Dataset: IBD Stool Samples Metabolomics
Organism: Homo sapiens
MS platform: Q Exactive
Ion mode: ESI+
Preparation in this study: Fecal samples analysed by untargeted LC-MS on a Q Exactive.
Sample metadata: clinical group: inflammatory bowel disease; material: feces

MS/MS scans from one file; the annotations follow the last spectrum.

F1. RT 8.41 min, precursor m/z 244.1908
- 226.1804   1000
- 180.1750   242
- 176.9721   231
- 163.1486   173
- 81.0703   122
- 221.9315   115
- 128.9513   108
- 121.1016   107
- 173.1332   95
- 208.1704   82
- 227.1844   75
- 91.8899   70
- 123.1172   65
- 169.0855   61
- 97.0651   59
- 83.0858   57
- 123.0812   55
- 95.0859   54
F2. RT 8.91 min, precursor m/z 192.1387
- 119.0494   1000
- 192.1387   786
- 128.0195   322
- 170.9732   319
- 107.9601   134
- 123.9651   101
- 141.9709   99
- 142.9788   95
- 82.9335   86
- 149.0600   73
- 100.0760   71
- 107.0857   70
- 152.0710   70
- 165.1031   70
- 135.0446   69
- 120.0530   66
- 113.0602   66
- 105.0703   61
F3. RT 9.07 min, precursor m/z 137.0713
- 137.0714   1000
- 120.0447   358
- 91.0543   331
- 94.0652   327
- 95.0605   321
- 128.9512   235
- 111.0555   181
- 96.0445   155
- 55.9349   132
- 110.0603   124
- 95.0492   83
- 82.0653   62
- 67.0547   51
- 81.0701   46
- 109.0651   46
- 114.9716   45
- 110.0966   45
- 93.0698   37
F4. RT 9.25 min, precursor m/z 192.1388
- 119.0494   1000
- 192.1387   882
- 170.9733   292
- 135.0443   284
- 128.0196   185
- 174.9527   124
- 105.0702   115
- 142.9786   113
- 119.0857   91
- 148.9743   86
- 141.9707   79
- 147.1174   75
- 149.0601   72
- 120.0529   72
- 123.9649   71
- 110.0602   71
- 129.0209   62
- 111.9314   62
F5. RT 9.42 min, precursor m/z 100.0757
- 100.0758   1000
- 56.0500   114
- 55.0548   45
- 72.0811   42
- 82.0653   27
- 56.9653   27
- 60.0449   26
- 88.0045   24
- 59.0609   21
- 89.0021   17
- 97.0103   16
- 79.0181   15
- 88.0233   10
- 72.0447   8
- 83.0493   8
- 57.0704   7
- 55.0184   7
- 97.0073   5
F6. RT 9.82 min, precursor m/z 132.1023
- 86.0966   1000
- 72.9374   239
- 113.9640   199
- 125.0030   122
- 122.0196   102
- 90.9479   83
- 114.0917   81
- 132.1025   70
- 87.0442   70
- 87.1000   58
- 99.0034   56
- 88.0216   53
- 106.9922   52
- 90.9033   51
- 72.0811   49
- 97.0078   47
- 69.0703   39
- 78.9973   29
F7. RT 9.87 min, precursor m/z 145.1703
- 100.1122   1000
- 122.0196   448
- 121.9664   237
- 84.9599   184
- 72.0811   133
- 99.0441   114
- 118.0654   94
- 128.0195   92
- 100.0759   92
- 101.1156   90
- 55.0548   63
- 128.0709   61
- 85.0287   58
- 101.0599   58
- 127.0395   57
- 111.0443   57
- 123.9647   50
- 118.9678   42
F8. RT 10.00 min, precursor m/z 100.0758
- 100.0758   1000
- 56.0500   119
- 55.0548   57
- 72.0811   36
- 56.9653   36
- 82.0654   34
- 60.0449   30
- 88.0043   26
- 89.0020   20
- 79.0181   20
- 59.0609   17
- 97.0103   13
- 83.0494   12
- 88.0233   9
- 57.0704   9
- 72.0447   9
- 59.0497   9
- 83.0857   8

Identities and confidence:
F1 (244.1908): Ion formula C13H26NO3+; adduct and structure open.
Peaks: 81.0703 C6H9+; 83.0858 C6H11+; 95.0859 C7H11+; 97.0651 C6H9O+; 121.1016 C9H13+; 123.0812 C8H11O+; 123.1172 C9H15+; 163.1486 C12H19+; 173.1332 C13H17+; 180.1750 C12H22N+; 208.1704 C13H22NO+; 226.1804 C13H24NO2+
F2 (192.1387): Ion formula C12H18NO+; adduct and structure open. Class: Benzene and substituted derivatives.
Peaks: 100.0760 C5H10NO+; 105.0703 C8H9+; 107.0857 C8H11+; 119.0494 C8H7O+; 192.1387 C12H18NO+ (precursor)
F3 (137.0713): Ion formula C7H9N2O+; adduct and structure open.
Peaks: 67.0547 C5H7+; 81.0701 C6H9+; 82.0653 C5H8N+; 94.0652 C6H8N+; 95.0492 C6H7O+; 95.0605 C5H7N2+; 96.0445 C5H6NO+; 110.0603 C6H8NO+; 111.0555 C5H7N2O+; 120.0447 C7H6NO+; 137.0714 C7H9N2O+ (precursor)
F4 (192.1388): Ion formula C12H18NO+; adduct and structure open. Class: Benzene and substituted derivatives.
Peaks: 105.0702 C8H9+; 110.0602 C6H8NO+; 119.0494 C8H7O+; 119.0857 C9H11+; 147.1174 C11H15+; 192.1387 C12H18NO+ (precursor)
F5 (100.0757): Ion formula C5H10NO+; adduct and structure open.
Peaks: 55.0184 C3H3O+; 55.0548 C4H7+; 56.0500 C3H6N+; 57.0704 C4H9+; 60.0449 C2H6NO+; 72.0447 C3H6NO+; 72.0811 C4H10N+; 82.0653 C5H8N+; 83.0493 C5H7O+; 100.0758 C5H10NO+ (precursor)
F6 (132.1023): C6H14NO2+; most likely C6H13NO2 as [M+H]+. No structure assigned. Class: Carboxylic acids and derivatives.
Ranked candidates for C6H13NO2 [M+H]+: Leucine, CC(C)CC(N)C(=O)O, p=0.29; Isoleucine, CCC(C)C(N)C(=O)O, p=0.12; Norleucine, CCCCC(N)C(=O)O, p=0.05; something else, p=0.54
Peaks: 72.0811 C4H10N+; 86.0966 C5H12N+; 87.0442 C4H7O2+; 114.0917 C6H12NO+; 132.1025 C6H14NO2+ (precursor)
F7 (145.1703): C8H21N2+; most likely C8H20N2 as [M+H]+. No structure assigned. Class: Organonitrogen compounds.
Peaks: 55.0548 C4H7+; 72.0811 C4H10N+; 100.1122 C6H14N+
F8 (100.0758): Ion formula C5H10NO+; adduct and structure open.
Peaks: 55.0548 C4H7+; 56.0500 C3H6N+; 57.0704 C4H9+; 59.0497 C3H7O+; 60.0449 C2H6NO+; 72.0447 C3H6NO+; 72.0811 C4H10N+; 82.0654 C5H8N+; 83.0494 C5H7O+; 100.0758 C5H10NO+ (precursor)
